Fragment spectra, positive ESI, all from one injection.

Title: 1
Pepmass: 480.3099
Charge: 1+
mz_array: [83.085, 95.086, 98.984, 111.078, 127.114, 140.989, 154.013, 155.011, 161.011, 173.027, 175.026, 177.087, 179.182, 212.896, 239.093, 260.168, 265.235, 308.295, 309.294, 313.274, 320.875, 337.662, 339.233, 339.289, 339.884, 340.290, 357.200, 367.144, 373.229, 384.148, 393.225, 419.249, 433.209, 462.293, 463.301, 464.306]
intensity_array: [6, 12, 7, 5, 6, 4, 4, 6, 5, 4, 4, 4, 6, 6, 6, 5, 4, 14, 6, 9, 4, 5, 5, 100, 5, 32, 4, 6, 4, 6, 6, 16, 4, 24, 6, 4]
ann: ["C6H11+", "C7H11+", "H4O4P+", null, null, null, "C6H4NO4+", null, null, null, null, null, null, null, null, null, null, "C20H38NO+", null, "C19H37O3+", null, null, null, "C21H39O3+", null, null, null, null, null, null, null, null, null, null, null, null]
ID: lysophosphatidylethanolamine; LPE 18:1; C23H46NO7P; [M+H]+. Double-bond position and branching are not determined. Retention time: 4.8 min.

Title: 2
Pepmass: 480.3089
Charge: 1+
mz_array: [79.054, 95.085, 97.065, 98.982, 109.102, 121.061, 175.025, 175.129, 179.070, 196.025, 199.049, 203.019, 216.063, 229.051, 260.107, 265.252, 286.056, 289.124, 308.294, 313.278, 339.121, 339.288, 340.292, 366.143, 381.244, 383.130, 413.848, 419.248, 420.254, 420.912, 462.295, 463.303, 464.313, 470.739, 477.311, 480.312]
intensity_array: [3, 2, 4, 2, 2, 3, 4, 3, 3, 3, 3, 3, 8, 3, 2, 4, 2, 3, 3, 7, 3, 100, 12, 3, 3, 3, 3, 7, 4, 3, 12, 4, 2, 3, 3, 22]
ann: [null, null, null, null, null, null, null, null, null, null, null, null, "C5H15NO6P+", null, null, "C18H33O+", null, null, null, null, null, "C21H39O3+", null, null, null, null, null, null, null, null, "C23H45NO6P+", null, null, null, null, "C23H47NO7P+ precursor"]
ID: Level 3: LPE 18:1 | C23H46NO7P | [M+H]+. The chain is known only by its carbons and double bonds. Retention time: 4.8 min.

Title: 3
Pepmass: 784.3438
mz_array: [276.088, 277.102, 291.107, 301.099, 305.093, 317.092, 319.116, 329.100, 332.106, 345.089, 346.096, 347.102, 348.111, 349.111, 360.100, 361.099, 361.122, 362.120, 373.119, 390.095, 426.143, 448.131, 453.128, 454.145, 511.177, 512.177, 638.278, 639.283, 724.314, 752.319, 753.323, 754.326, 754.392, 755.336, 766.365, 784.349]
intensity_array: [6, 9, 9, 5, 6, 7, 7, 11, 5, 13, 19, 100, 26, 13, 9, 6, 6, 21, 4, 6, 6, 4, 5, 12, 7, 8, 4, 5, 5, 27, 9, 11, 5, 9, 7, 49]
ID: No annotation. Retention time: 4.9 min.

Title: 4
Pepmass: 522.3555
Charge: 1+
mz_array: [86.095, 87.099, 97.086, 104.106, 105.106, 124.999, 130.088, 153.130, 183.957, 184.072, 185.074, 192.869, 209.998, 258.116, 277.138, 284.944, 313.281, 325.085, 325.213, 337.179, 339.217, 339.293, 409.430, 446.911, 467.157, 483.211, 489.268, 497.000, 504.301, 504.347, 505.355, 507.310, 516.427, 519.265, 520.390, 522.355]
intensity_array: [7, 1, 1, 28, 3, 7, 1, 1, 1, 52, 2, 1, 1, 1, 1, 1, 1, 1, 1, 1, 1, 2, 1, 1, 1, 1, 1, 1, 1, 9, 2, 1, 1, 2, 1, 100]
ann: [null, null, null, "C5H14NO+", null, "C2H6O4P+", null, null, null, "C5H15NO4P+", null, null, null, null, null, null, null, null, null, null, null, null, null, null, null, null, null, null, null, null, null, null, null, null, null, "C26H53NO7P+ precursor"]
ID: Level 3: LPC 18:1 | C26H52NO7P | [M+H]+. The chain is known only by its carbons and double bonds. Retention time: 4.9 min.

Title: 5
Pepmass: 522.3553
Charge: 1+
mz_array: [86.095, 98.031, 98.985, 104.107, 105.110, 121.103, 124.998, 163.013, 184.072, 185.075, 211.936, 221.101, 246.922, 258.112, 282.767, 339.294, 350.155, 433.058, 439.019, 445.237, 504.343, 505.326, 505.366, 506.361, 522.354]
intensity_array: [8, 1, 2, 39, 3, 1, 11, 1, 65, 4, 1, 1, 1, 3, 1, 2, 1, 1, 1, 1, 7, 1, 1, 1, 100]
ann: ["C5H12N+", null, null, "C5H14NO+", null, null, null, null, "C5H15NO4P+", null, null, null, null, null, null, null, null, null, null, null, "C26H51NO6P+", null, null, null, "C26H53NO7P+ precursor"]
ID: [M+H]+ of LPC 18:1, C26H52NO7P (rule-based lipid annotation). Retention time: 5.0 min.

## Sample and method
Organism or sample type: Homo sapiens
MS platform: maXis
Material: feces
Extract: methanol-water (1:1)
Method: reverse phase C18, ESI positive, maXis II
Clinical group: liver cirrhosis
Title: twin study
Repository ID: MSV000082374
